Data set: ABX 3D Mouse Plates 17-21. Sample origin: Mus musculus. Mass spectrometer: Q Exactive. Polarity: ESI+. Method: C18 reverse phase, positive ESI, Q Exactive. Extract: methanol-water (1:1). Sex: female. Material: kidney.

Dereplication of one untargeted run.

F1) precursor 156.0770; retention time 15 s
strong (>30%): 110.0713 [C5H8N3+]
medium (5-30%): 74.0967 95.0604 [C5H7N2+] 130.0629 156.0768 [precursor]
weak (<5%): 83.0605 93.0448
-> Composition C6H10N3O2+; not identified further. Class: Carboxylic acids and derivatives.

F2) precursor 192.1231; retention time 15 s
strong (>30%): 102.0914 [C5H12NO+] 192.1231 [precursor]
medium (5-30%): 60.0813 [C3H10N+]
weak (<5%): 57.0340 [C3H5O+] 62.9822 73.0287 [C3H5O2+] 85.0286 [C4H5O2+] 115.0391 [C5H7O3+] 132.1020 133.0496 [C5H9O4+] 174.0140 174.9978
-> Composition C8H18NO4+; not identified further.
Chance of each structure for C8H18NO4 [M]+: 0.10 C[N+](C)(C)CC(O)C(O)C(O)C=O (in silico); 0.05 C[N+](C)(C)CC1OC(O)C(O)C1O (in silico); 0.85 something else

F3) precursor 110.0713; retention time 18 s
strong (>30%): 83.0605 [C4H7N2+] 93.0448 [C5H5N2+] 110.0713 [precursor]
medium (5-30%): 56.0500 [C3H6N+]
weak (<5%): 81.0449 [C4H5N2+] 105.0034
-> Composition C5H8N3+; not identified further. Possibly formed in the source.

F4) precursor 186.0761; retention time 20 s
strong (>30%): 94.0652 [C6H8N+] 140.0706 [C7H10NO2+] 168.0656 [C8H10NO3+] 186.0761 [precursor]
medium (5-30%): 67.0546 [C5H7+] 70.0655 [C4H8N+] 95.0492 [C6H7O+] 122.0600 [C7H8NO+]
weak (<5%): 55.0184 114.0549 141.0744
-> Likely formula C8H11NO4 ([M+H]+, ion C8H12NO4+). Class: Carboxylic acids and derivatives.
Chance of each structure for C8H11NO4 [M+H]+: 0.21 2-aminooct-4-ynedioic acid, NC(CC#CCCC(=O)O)C(=O)O; 0.04 3-[(E)-2-carboxyethenyl]pyrrolidine-2-carboxylic acid, O=C(O)C=CC1CCNC1C(=O)O; 0.04 2-amino-4-prop-1-ynylpentanedioic acid, CC#CC(CC(N)C(=O)O)C(=O)O; 0.71 something else

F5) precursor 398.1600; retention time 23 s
strong (>30%): 104.1070 [C5H14NO+] 184.0734 [C9H12O4+•]
medium (5-30%): 60.0812 [C3H10N+] 86.0965 [C5H12N+] 124.9999 398.1577 [precursor]
-> Level 4: C22H23NO6 | [M+H]+.

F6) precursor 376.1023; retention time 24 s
strong (>30%): 136.0619 [C5H6N5+]
medium (5-30%): 86.0967 [C5H12N+] 97.0286 [C5H5O2+]
-> Likely formula C12H18N5O7P ([M+H]+, ion C12H19N5O7P+). Class: Purine nucleotides.
Chance of each structure for C12H18N5O7P [M+H]+: 0.14 CCOP(=O)(O)OC1C(O)C(CO)OC1n1cnc2c(N)ncnc21 (in silico); 0.07 CCOP(=O)(O)OC1C(CO)OC(n2cnc3c(N)ncnc32)C1O (in silico); 0.79 something else

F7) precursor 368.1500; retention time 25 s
strong (>30%): 184.0734 [C9H12O4+•]
medium (5-30%): 86.0965 [C5H12N+] 104.1071 [C5H14NO+] 124.9998
weak (<5%): 111.0442 368.1494 [precursor]
-> Formula only (level 4): ion C21H22NO5+; adduct uncertain.

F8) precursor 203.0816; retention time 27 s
strong (>30%): 85.0286 [C4H5O2+] 157.0762 [C10H9N2+] 203.0817 [precursor]
medium (5-30%): 60.0813 70.0655 71.0607 [C3H7N2+] 84.0445 [C4H6NO+] 88.0871 116.0708 130.0651 [C9H8N+] 145.0498 158.0795 158.1286 185.9012
weak (<5%): 138.0552 [C7H8NO2+] 185.0710 [C11H9N2O+]
-> Composition C11H11N2O2+; not identified further.
Chance of each structure for C11H10N2O2 [M+H]+: 0.07 Imino-tryptophan, N=C(Cc1c[nH]c2ccccc12)C(=O)O; 0.05 1,2,3,6-tetrahydropyrrolo[3,2-e]indole-2-carboxylic acid, O=C(O)C1Cc2c(ccc3[nH]ccc23)N1; 0.88 something else

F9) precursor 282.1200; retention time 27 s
strong (>30%): 150.0775 [C6H8N5+]
medium (5-30%): 120.0808 [C8H10N+] 282.1191 [precursor]
weak (<5%): 121.0850
-> Composition C11H16N5O4+; not identified further. Class: Purine nucleosides.

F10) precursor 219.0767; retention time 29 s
strong (>30%): 131.0605 [C8H7N2+] 146.0601 [C9H8NO+] 219.0767 [precursor]
medium (5-30%): 84.0811 85.0286 [C4H5O2+] 173.0712 [C10H9N2O+]
weak (<5%): 147.0549 172.9527 174.0549
-> Likely formula C11H10N2O3 ([M+H]+, ion C11H11N2O3+).

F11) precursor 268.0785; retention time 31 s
strong (>30%): 147.0587 [C5H11N2OS+]
medium (5-30%): 71.0607 [C3H7N2+] 77.0058 [C2H5OS+] 118.0321 [C4H8NOS+] 136.0620 149.0748 [C5H13N2OS+] 151.9832 [C3H6NO2S2+] 268.0782 [precursor]
-> Likely formula C8H17N3O3S2 ([M+H]+, ion C8H18N3O3S2+). Class: Carboxylic acids and derivatives.
Chance of each structure for C8H17N3O3S2 [M+H]+: 0.21 NCCC(=O)NCCSSCC(N)C(=O)O (in silico); 0.79 something else

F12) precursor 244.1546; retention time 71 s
strong (>30%): 85.0286 [C4H5O2+]
medium (5-30%): 83.0494 [C5H7O+] 185.0806 [C9H13O4+] 229.9937 244.1541 [precursor]
-> Composition C12H22NO4+; not identified further. Class: Fatty Acyls.
